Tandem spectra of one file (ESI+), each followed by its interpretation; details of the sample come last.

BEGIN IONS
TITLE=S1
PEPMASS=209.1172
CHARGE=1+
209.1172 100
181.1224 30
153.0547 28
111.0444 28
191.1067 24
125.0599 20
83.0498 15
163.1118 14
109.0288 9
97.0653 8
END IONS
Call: Composition C12H17O3+; not identified further. Estimated probability 1.00. RT 9.2 min.
Peak formulas, by exact mass: 83.0498: C5H7O+ (C7H10O2 lost); 97.0653: C6H9O+ (C6H8O2 lost); 109.0288: C6H5O2+ (C6H12O lost); 111.0444: C6H7O2+ (C6H10O lost); 125.0599: C7H9O2+ (C5H8O lost); 153.0547: C8H9O3+ (C4H8 lost); 163.1118: C11H15O+ (CH2O2 lost); 181.1224: C11H17O2+ (CO lost); 191.1067: C12H15O2+ (H2O lost); 209.1172: C12H17O3+ precursor

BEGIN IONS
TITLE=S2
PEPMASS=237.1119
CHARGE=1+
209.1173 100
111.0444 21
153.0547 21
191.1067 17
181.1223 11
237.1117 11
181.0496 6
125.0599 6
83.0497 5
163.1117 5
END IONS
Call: Composition C13H17O4+; not identified further. Estimated probability 0.99. RT 9.2 min.
Candidates for C13H16O4 [M+H]+, with the chance of each: CC1(C)CC(=O)C2=C(C1)OC1OC(=O)CC21C, p=0.06; CC1(C)CC(=O)C2=C(C1)OC1(CCC(=O)O1)C2, p=0.06; not listed, p=0.88
Peak formulas, by exact mass: 83.0497: C5H7O+ (C8H10O3 lost); 111.0444: C6H7O2+ (C7H10O2 lost); 125.0599: C7H9O2+ (C6H8O2 lost); 153.0547: C8H9O3+ (C5H8O lost); 163.1117: C11H15O+ (C2H2O3 lost); 181.0496: C9H9O4+ (C4H8 lost); 181.1223: C11H17O2+ (C2O2 lost); 191.1067: C12H15O2+ (CH2O2 lost); 209.1173: C12H17O3+ (CO lost); 237.1117: C13H17O4+ precursor

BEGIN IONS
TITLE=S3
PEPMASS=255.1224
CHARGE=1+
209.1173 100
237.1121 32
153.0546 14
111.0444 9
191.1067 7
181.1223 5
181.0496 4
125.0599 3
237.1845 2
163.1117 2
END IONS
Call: C13H19O5+; most likely C13H18O5 as [M+H]+. No structure assigned. Estimated probability 0.96. RT 9.2 min.
Candidates for C13H18O5 [M+H]+, with the chance of each: CC(=O)C(CC(=O)O)C1=C(O)CC(C)(C)CC1=O, p=0.26; CC1(C)CC(=O)C(=C(O)CCCC(=O)O)C(=O)C1, p=0.22; CC1(C)CC2(C)CC(=O)C1C(C(=O)O)C2C(=O)O, p=0.09; not listed, p=0.43
Peak formulas, by exact mass: 111.0444: C6H7O2+ (C7H12O3 lost); 153.0546: C8H9O3+ (C5H10O2 lost); 181.1223: C11H17O2+ (C2H2O3 lost); 191.1067: C12H15O2+ (CH2O2 + H2O lost); 209.1173: C12H17O3+ (CH2O2 lost); 237.1121: C13H17O4+ (H2O lost)

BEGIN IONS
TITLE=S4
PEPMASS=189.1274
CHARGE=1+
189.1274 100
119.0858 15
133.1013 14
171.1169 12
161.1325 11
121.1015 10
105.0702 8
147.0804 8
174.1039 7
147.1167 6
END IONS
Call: Composition C13H17O+; not identified further. Estimated probability 1.00. RT 9.3 min.
Peak formulas, by exact mass: 105.0702: C8H9+ (C5H8O lost); 119.0858: C9H11+ (C4H6O lost); 121.1015: C9H13+ (C4H4O lost); 147.0804: C10H11O+ (C3H6 lost); 147.1167: C11H15+ (C2H2O lost); 161.1325: C12H17+ (CO lost); 171.1169: C13H15+ (H2O lost); 174.1039: C12H14O+•; 189.1274: C13H17O+ precursor

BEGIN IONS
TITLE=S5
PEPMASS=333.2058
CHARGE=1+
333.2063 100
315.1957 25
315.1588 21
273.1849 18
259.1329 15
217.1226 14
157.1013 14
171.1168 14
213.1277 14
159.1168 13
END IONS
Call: Composition C20H29O4+; not identified further. Estimated probability 1.00. RT 9.3 min.
Peak formulas, by exact mass: 159.1168: C12H15+ (C8H14O4 lost); 171.1168: C13H15+ (C7H14O4 lost); 213.1277: C15H17O+ (C5H12O3 lost); 217.1226: C14H17O2+ (C6H12O2 lost); 259.1329: C16H19O3+ (C4H10O lost); 273.1849: C18H25O2+ (C2H4O2 lost); 315.1957: C20H27O3+ (H2O lost); 333.2063: C20H29O4+ precursor

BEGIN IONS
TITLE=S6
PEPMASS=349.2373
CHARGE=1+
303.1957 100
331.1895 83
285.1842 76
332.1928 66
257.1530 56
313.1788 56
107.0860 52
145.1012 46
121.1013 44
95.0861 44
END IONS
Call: Composition C21H33O4+; not identified further. Estimated probability 1.00. RT 9.3 min.
Candidates for C21H32O4 [M+H]+, with the chance of each: Alfadolone, CC12CC(=O)C3C(CCC4CC(O)CCC43C)C1CCC2C(=O)CO, p=0.15; not listed, p=0.85
Peak formulas, by exact mass: 95.0861: C7H11+; 107.0860: C8H11+; 121.1013: C9H13+; 303.1957: C19H27O3+ (C2H6O lost)

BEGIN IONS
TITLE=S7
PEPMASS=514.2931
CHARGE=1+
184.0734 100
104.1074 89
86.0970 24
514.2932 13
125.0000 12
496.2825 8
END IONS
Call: lysophosphatidylcholine; LPC 18:5; C26H44NO7P; [M+H]+. RT 9.4 min.
Peak formulas, by exact mass: 86.0970: C5H12N+; 104.1074: C5H14NO+; 125.0000: C2H6O4P+; 184.0734: C5H15NO4P+; 496.2825: C26H43NO6P+ (H2O lost); 514.2932: C26H45NO7P+ precursor

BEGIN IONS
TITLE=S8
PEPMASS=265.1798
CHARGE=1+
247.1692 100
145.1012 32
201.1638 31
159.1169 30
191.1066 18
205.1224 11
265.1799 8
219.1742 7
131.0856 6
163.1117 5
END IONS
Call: C16H25O3+; most likely C16H24O3 as [M+H]+. No structure assigned. Estimated probability 0.90. RT 9.5 min.
Peak formulas, by exact mass: 131.0856: C10H11+ (C6H14O3 lost); 159.1169: C12H15+ (C4H10O3 lost); 163.1117: C11H15O+ (C5H10O2 lost); 191.1066: C12H15O2+ (C4H10O lost); 201.1638: C15H21+ (CH2O2 + H2O lost); 205.1224: C13H17O2+ (C3H8O lost); 219.1742: C15H23O+ (CH2O2 lost); 247.1692: C16H23O2+ (H2O lost); 265.1799: C16H25O3+ precursor

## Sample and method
Source given for the study: environmental samples
Acquired on: Q Exactive
Preparation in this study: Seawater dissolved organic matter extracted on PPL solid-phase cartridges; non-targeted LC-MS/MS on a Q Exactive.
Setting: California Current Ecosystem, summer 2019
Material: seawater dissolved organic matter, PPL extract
Extract: PPL solid-phase extraction
Study: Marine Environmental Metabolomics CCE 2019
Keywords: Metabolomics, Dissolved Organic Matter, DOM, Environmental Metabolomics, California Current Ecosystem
